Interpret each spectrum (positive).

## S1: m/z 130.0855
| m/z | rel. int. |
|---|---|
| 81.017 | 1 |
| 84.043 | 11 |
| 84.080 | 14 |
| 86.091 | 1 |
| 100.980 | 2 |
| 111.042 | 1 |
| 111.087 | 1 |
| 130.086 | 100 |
Likely formula C6H11NO2 ([M+H]+, ion C6H12NO2+). Class: Carboxylic acids and derivatives. Observed at 19 s.
Chance of each structure for C6H11NO2 [M+H]+: Pipecolic acid, O=C(O)C1CCCCN1 (17%); 2-imino-3-methylpentanoic acid, CCC(C)C(=N)C(=O)O (3%); 2-iminohexanoic acid, CCCCC(=N)C(=O)O (3%); something else (77%)
Annotated peaks: m/z 84.043 C4H6NO+; m/z 84.080 C5H10N+; m/z 130.086 precursor

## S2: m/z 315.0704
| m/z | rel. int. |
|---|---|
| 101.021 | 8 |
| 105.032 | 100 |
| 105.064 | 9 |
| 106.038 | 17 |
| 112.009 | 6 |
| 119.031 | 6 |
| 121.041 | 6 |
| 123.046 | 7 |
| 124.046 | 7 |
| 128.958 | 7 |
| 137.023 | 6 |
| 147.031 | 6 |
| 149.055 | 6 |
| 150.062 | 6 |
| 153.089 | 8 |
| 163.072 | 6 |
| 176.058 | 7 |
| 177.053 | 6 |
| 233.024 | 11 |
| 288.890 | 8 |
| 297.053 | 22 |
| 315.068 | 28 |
The ion is C13H15O9+. Another ion of the same compound would help confirm this. Observed at 55 s.
Annotated peaks: m/z 101.021 C4H5O3+; m/z 105.032 C7H5O+; m/z 137.023 C7H5O3+; m/z 153.089 C9H13O2+; m/z 177.053 C10H9O3+; m/z 315.068 precursor

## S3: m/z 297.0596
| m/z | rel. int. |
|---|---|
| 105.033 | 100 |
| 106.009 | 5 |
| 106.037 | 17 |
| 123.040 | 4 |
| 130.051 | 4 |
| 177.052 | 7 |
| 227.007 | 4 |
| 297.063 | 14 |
The ion is C13H13O8+. Another ion of the same compound would help confirm this. Observed at 69 s.
Annotated peaks: m/z 105.033 C7H5O+; m/z 177.052 C10H9O3+; m/z 297.063 precursor

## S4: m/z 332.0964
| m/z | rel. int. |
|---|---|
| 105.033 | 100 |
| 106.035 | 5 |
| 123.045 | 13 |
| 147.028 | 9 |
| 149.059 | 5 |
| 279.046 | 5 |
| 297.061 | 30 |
Likely formula C13H14O9 ([M+NH4]+, ion C13H18NO9+). Observed at 71 s.
Chance of each structure for C13H14O9 [M+NH4]+: 2-benzoyloxy-3,4,5-trihydroxyhexanedioic acid, O=C(OC(C(=O)O)C(O)C(O)C(O)C(=O)O)c1ccccc1 (50%); O=C(OC(C(O)C(=O)O)C(O)C(O)C(=O)O)c1ccccc1 (in silico) (4%); something else (46%)
Annotated peaks: m/z 105.033 C7H5O+; m/z 123.045 C7H7O2+; m/z 147.028 C5H7O5+; m/z 149.059 C9H9O2+; m/z 297.061 C13H13O8+

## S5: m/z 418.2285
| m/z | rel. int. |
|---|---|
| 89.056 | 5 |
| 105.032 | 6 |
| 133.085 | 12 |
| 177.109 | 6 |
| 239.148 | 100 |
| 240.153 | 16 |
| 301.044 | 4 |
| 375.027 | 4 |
Likely formula C16H32O11 ([M+NH4]+, ion C16H36NO11+). Class: Organooxygen compounds. Observed at 80 s.
Chance of each structure for C16H32O11 [M+NH4]+: OCCOCCOCCOCCOCCOC1OC(CO)C(O)C(O)C1O (in silico) (20%); something else (80%)
Annotated peaks: m/z 105.032 C7H5O+; m/z 133.085 C6H13O3+; m/z 239.148 C10H23O6+

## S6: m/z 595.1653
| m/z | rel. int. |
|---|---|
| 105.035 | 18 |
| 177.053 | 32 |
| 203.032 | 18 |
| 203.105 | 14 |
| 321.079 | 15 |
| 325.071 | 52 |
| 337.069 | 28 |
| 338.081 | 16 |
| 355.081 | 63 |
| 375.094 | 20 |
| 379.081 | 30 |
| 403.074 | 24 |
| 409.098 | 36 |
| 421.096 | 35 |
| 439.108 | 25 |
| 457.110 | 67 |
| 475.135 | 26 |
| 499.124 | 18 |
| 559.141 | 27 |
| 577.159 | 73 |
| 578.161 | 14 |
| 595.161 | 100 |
The ion is C27H31O15+. Observed at 94 s.
Annotated peaks: m/z 177.053 C10H9O3+; m/z 203.032 C11H7O4+; m/z 203.105 C13H15O2+; m/z 321.079 C12H17O10+; m/z 325.071 C18H13O6+; m/z 337.069 C19H13O6+; m/z 355.081 C19H15O7+; m/z 375.094 C15H19O11+; m/z 403.074 C12H19O15+; m/z 409.098 C15H21O13+; m/z 421.096 C16H21O13+; m/z 439.108 C16H23O14+; m/z 457.110 C23H21O10+; m/z 499.124 C25H23O11+; m/z 559.141 C27H27O13+; m/z 577.159 C27H29O14+; m/z 595.161 precursor

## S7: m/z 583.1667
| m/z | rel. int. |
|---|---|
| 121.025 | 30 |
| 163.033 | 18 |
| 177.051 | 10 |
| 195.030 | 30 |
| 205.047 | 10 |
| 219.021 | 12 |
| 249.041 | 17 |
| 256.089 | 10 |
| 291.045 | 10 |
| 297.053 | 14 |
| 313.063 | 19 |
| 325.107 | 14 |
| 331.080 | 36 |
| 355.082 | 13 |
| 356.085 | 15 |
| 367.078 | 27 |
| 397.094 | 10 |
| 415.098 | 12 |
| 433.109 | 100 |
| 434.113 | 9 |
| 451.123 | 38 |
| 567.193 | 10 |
Likely formula C26H30O15 ([M+H]+, ion C26H31O15+). Observed at 106 s.
Annotated peaks: m/z 195.030 C9H7O5+; m/z 325.107 C19H17O5+; m/z 331.080 C17H15O7+; m/z 355.082 C19H15O7+; m/z 397.094 C14H21O13+; m/z 415.098 C21H19O9+; m/z 433.109 C21H21O10+; m/z 451.123 C21H23O11+

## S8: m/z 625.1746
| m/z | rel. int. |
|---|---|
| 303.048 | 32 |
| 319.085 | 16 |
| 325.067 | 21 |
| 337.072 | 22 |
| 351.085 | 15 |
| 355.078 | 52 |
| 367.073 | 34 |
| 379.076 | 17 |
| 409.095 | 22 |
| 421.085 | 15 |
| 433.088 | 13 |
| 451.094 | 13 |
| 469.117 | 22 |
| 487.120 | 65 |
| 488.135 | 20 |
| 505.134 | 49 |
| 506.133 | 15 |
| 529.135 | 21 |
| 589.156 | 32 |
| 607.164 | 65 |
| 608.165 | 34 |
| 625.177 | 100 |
The ion is C28H33O16+. Observed at 114 s.
Annotated peaks: m/z 303.048 C15H11O7+; m/z 319.085 C9H19O12+; m/z 325.067 C18H13O6+; m/z 337.072 C19H13O6+; m/z 351.085 C20H15O6+; m/z 355.078 C19H15O7+; m/z 367.073 C9H19O15+; m/z 409.095 C15H21O13+; m/z 421.085 C12H21O16+; m/z 469.117 C17H25O15+; m/z 487.120 C24H23O11+; m/z 505.134 C24H25O12+; m/z 529.135 C26H25O12+; m/z 589.156 C28H29O14+; m/z 607.164 C28H31O15+; m/z 625.177 precursor

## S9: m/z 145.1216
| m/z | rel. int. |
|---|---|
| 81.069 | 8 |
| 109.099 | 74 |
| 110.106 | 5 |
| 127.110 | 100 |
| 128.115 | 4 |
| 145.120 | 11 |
Likely formula C8H16O2 ([M+H]+, ion C8H17O2+). Observed at 116 s.
Chance of each structure for C8H16O2 [M+H]+: Tetrahydro-2,5-dimethyl-2H-pyranmethanol, CC1CCC(C)(CO)OC1 (13%); something else (87%)
Annotated peaks: m/z 81.069 C6H9+; m/z 109.099 C8H13+; m/z 127.110 C8H15O+

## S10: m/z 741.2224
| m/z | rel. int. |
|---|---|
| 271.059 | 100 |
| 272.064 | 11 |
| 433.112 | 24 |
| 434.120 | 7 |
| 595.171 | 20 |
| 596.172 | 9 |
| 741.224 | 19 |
Level 3: related to the [M+H]+ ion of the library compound, CC1OC(OCC2OC(Oc3c(-c4ccc(O)c(O)c4)oc4cc(OC5OC(CO)C(O)C(O)C5O)cc(O)c4c3=O)C(O)C(O)C2O)C(O)C(O)C1O, with -O2 (-31.9898 Da). Likely C33H40O19, observed as [M+H]+. The scaffold is a hypothesis. Observed at 118 s.
Annotated peaks: m/z 271.059 C15H11O5+; m/z 433.112 C21H21O10+; m/z 741.224 precursor

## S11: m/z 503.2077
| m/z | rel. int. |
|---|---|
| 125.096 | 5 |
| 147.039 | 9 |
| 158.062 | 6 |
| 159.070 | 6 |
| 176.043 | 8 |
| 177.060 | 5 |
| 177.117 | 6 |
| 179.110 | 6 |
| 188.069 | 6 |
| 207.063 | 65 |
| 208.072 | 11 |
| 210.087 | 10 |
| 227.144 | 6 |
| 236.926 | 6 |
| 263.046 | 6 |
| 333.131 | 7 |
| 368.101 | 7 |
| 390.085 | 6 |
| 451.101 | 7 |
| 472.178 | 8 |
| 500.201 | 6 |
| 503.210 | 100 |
The ion is C21H36NaO12+. Another ion of the same compound would help confirm this. Observed at 122 s.
Annotated peaks: m/z 125.096 C8H13O+; m/z 227.144 C16H19O+; m/z 333.131 C18H21O6+; m/z 503.210 precursor

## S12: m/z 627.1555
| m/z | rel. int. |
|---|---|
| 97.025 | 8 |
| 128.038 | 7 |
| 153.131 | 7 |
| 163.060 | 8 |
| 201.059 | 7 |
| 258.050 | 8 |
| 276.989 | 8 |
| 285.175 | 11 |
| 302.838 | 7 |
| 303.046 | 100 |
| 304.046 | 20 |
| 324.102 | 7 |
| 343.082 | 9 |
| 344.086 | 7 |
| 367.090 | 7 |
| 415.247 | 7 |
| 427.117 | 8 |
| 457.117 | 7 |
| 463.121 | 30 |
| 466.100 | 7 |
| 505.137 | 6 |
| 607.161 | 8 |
The ion is C27H31O17+. Class: Flavonoids. Observed at 123 s.
Annotated peaks: m/z 163.060 C6H11O5+; m/z 201.059 C5H13O8+; m/z 303.046 C15H11O7+; m/z 343.082 C18H15O7+; m/z 427.117 C26H19O6+; m/z 457.117 C16H25O15+; m/z 463.121 C22H23O11+

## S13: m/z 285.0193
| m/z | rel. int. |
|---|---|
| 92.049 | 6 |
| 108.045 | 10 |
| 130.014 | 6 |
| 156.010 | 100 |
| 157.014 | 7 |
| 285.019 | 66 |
[M+H]+, C10H9ClN4O2S, Nc1ccc(S(=O)(=O)Nc2ccc(Cl)nn2)cc1, Sulfachloropyridazine [level 2] Ambiguous: Sulfaclozine (Nc1ccc(S(=O)(=O)Nc2cncc(Cl)n2)cc1) fits too. Observed at 125 s.
Annotated peaks: m/z 92.049 C6H6N+; m/z 108.045 C6H6NO+; m/z 156.010 C6H6NO2S+; m/z 285.019 precursor

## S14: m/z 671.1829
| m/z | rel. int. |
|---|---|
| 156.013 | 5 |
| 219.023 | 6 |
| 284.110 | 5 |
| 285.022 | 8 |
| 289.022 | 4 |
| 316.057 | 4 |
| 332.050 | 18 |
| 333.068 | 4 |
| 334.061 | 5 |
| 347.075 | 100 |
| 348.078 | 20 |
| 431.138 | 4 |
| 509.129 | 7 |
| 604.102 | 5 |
Likely formula C29H34O18 ([M+H]+, ion C29H35O18+). Observed at 137 s.
Annotated peaks: m/z 285.022 C11H9O9+; m/z 347.075 C17H15O8+; m/z 431.138 C15H27O14+; m/z 509.129 C23H25O13+

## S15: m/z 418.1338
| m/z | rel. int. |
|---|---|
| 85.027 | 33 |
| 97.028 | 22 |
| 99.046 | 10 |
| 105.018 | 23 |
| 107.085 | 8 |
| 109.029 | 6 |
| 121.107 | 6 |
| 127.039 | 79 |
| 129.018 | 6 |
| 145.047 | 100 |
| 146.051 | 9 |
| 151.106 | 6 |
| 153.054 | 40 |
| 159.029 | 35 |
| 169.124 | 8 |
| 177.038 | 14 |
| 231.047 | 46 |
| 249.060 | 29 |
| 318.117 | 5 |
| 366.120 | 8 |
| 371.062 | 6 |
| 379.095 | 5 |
Likely formula C17H20O11 ([M+NH4]+, ion C17H24NO11+). Class: Organooxygen compounds. Observed at 149 s.
Chance of each structure for C17H20O11 [M+NH4]+: COC(=O)c1ccccc1OC1OC(COC(=O)CC(=O)O)C(O)C(O)C1O (in silico) (11%); something else (89%)
Annotated peaks: m/z 85.027 C4H5O2+; m/z 97.028 C5H5O2+; m/z 105.018 C3H5O4+; m/z 107.085 C8H11+; m/z 109.029 C6H5O2+; m/z 127.039 C6H7O3+; m/z 129.018 C5H5O4+; m/z 145.047 C6H9O4+; m/z 153.054 C8H9O3+; m/z 159.029 C6H7O5+; m/z 177.038 C6H9O6+; m/z 231.047 C9H11O7+; m/z 249.060 C9H13O8+; m/z 318.117 C13H20NO8+

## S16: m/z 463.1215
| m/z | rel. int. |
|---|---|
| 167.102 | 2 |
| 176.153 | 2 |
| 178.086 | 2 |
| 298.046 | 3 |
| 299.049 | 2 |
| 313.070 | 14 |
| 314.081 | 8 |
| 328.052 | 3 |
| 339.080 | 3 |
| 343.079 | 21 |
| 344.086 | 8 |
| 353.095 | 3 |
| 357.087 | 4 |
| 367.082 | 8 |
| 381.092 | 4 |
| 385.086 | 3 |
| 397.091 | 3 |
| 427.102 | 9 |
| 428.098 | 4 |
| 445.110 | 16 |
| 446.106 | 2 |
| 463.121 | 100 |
The ion is C22H23O11+. Class: Flavonoids. Observed at 150 s.
Annotated peaks: m/z 313.070 C17H13O6+; m/z 343.079 C18H15O7+; m/z 367.082 C20H15O7+; m/z 381.092 C21H17O7+; m/z 397.091 C21H17O8+; m/z 427.102 C22H19O9+; m/z 445.110 C22H21O10+; m/z 463.121 precursor

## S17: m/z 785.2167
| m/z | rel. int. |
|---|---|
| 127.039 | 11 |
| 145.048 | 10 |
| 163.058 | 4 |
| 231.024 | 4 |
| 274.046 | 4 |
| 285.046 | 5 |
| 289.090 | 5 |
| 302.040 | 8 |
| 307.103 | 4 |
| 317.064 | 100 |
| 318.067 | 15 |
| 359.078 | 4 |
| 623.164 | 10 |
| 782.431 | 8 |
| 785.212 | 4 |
Likely formula C34H40O21 ([M+H]+, ion C34H41O21+). Observed at 152 s.
Annotated peaks: m/z 127.039 C6H7O3+; m/z 145.048 C6H9O4+; m/z 163.058 C6H11O5+; m/z 285.046 C8H13O11+; m/z 289.090 C12H17O8+; m/z 307.103 C12H19O9+; m/z 317.064 C16H13O7+; m/z 785.212 precursor

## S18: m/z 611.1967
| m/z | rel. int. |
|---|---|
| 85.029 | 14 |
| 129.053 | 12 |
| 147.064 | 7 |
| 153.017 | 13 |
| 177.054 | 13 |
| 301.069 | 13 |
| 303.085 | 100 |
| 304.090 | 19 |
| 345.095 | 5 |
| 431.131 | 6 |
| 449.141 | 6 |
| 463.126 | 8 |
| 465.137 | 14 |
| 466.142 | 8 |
Tentative: Hesperidin (C28H34O15, [M+H]+), C1(O)C(Oc2cc(O)c3c(c2)OC(c2ccc(OC)c(O)c2)CC3=O)OC(COC2OC(C)C(O)C(O)C2O)C(O)C1O, or a close isomer. Ambiguous: Neohesperidin (COc1ccc(C2CC(=O)c3c(O)cc(OC4OC(CO)C(O)C(O)C4OC4OC(C)C(O)C(O)C4O)cc3O2)cc1O) fits too. Observed at 161 s.
Annotated peaks: m/z 85.029 C4H5O2+; m/z 129.053 C6H9O3+; m/z 153.017 C7H5O4+; m/z 177.054 C10H9O3+; m/z 301.069 C16H13O6+; m/z 303.085 C16H15O6+; m/z 345.095 C18H17O7+; m/z 431.131 C22H23O9+; m/z 449.141 C22H25O10+

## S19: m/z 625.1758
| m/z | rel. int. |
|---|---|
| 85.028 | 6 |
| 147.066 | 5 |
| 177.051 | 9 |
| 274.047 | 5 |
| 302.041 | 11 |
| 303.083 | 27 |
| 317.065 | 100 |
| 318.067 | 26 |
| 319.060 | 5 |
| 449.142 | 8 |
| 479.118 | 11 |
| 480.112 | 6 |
The ion is C28H33O16+. Class: Flavonoids. Observed at 161 s.
Annotated peaks: m/z 85.028 C4H5O2+; m/z 147.066 C6H11O4+; m/z 303.083 C16H15O6+; m/z 317.065 C16H13O7+; m/z 319.060 C19H11O5+; m/z 449.142 C22H25O10+; m/z 479.118 C22H23O12+

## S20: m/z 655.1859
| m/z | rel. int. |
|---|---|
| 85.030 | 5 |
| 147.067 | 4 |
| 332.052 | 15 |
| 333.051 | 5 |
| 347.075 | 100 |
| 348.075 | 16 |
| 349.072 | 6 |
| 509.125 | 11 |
The ion is C29H35O17+. Class: Flavonoids. Observed at 164 s.
Annotated peaks: m/z 347.075 C17H15O8+; m/z 509.125 C23H25O13+

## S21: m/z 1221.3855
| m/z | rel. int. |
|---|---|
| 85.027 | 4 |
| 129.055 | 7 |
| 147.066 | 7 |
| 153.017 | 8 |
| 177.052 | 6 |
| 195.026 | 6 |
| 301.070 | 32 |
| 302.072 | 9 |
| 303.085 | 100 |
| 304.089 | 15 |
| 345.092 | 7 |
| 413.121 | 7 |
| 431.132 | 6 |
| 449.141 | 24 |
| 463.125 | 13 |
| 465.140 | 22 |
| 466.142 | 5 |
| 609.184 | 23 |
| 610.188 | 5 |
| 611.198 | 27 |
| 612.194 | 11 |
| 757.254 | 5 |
The ion is C56H69O30+. Observed at 164 s.
Chance of each structure for C28H34O15 [2M+H]+: Hesperidin, COc1ccc(C2CC(=O)c3c(O)cc(OC4OC(COC5OC(C)C(O)C(O)C5O)C(O)C(O)C4O)cc3O2)cc1O (30%); Neohesperidin, COc1ccc(C2CC(=O)c3c(O)cc(OC4OC(CO)C(O)C(O)C4OC4OC(C)C(O)C(O)C4O)cc3O2)cc1O (15%); Clematin, COc1cc(C2CC(=O)c3c(O)cc(OC4OC(COC5OC(C)C(O)C(O)C5O)C(O)C(O)C4O)cc3O2)ccc1O (4%); something else (51%)
Annotated peaks: m/z 85.027 C4H5O2+; m/z 129.055 C6H9O3+; m/z 147.066 C6H11O4+; m/z 153.017 C7H5O4+; m/z 301.070 C16H13O6+; m/z 303.085 C16H15O6+; m/z 345.092 C25H13O2+; m/z 413.121 C22H21O8+; m/z 431.132 C22H23O9+; m/z 449.141 C22H25O10+

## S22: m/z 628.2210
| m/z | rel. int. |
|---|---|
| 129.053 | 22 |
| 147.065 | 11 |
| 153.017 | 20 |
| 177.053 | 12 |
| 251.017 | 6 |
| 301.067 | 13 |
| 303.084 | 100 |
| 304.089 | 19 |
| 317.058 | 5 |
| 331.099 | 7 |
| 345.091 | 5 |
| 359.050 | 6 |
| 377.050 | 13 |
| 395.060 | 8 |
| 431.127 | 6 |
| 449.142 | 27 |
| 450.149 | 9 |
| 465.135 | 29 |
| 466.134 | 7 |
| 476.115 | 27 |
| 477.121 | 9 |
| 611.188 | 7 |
Hesperidin, COc1ccc(C2CC(=O)c3c(O)cc(OC4OC(COC5OC(C)C(O)C(O)C5O)C(O)C(O)C4O)cc3O2)cc1O or a close isomer (C28H34O15, [M+NH4]+). Observed at 167 s.
Chance of each structure for C28H34O15 [M+NH4]+: Hesperidin, COc1ccc(C2CC(=O)c3c(O)cc(OC4OC(COC5OC(C)C(O)C(O)C5O)C(O)C(O)C4O)cc3O2)cc1O (36%); Neohesperidin, COc1ccc(C2CC(=O)c3c(O)cc(OC4OC(CO)C(O)C(O)C4OC4OC(C)C(O)C(O)C4O)cc3O2)cc1O (11%); Clematin, COc1cc(C2CC(=O)c3c(O)cc(OC4OC(COC5OC(C)C(O)C(O)C5O)C(O)C(O)C4O)cc3O2)ccc1O (4%); something else (49%)
Annotated peaks: m/z 129.053 C6H9O3+; m/z 147.065 C6H11O4+; m/z 153.017 C7H5O4+; m/z 177.053 C10H9O3+; m/z 251.017 C11H7O7+; m/z 301.067 C16H13O6+; m/z 303.084 C16H15O6+; m/z 331.099 C14H19O9+; m/z 345.091 C25H13O2+; m/z 377.050 C17H13O10+; m/z 395.060 C17H15O11+; m/z 449.142 C22H25O10+; m/z 465.135 C22H25O11+; m/z 466.134 C21H24NO11+

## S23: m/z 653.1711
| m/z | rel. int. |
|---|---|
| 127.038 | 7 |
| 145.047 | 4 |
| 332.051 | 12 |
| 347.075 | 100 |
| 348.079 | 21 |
The ion is C29H33O17+. Observed at 177 s.
Annotated peaks: m/z 127.038 C6H7O3+; m/z 145.047 C6H9O4+; m/z 347.075 C17H15O8+

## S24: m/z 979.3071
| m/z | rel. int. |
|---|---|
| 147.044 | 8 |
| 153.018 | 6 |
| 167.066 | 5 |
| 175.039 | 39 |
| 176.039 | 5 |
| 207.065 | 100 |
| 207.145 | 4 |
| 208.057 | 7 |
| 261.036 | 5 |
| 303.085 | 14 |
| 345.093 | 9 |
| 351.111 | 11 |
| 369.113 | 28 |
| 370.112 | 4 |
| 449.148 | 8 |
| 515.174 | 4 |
Likely formula C45H54O24 ([M+H]+, ion C45H55O24+). Observed at 183 s.
Annotated peaks: m/z 147.044 C9H7O2+; m/z 153.018 C7H5O4+; m/z 175.039 C10H7O3+; m/z 207.065 C11H11O4+; m/z 303.085 C16H15O6+; m/z 351.111 C10H23O13+

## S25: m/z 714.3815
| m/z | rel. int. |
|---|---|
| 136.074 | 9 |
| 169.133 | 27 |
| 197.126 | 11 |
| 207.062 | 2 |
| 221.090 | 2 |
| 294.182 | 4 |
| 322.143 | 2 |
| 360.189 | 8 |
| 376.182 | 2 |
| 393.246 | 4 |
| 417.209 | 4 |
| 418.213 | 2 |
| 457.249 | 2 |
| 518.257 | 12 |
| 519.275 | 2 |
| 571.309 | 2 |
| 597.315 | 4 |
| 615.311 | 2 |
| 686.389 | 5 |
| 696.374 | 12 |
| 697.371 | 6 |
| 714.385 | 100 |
Likely formula C35H51N7O9 ([M+H]+, ion C35H52N7O9+). Class: Carboxylic acids and derivatives. Observed at 216 s.
Chance of each structure for C35H51N7O9 [M+H]+: CC(C)C1NC(=O)C2CCCN2C(=O)C(C(C)C)NC(=O)C2CCCN2C(=O)C(C(C)O)NC(=O)CNC(=O)C(Cc2ccc(O)cc2)NC1=O (in silico) (21%); something else (79%)
Annotated peaks: m/z 169.133 C9H17N2O+; m/z 615.311 C30H43N6O8+; m/z 686.389 C34H52N7O8+; m/z 696.374 C35H50N7O8+; m/z 714.385 precursor

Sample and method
Organism or sample type: Citrus sinensis
Mass spectrometer: maXis 4G
Run details: material: leaf; extract: ethanol (100%)
Project: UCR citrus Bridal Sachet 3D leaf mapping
Keywords: citrus, orange, HLB, greening, leaf
Accession: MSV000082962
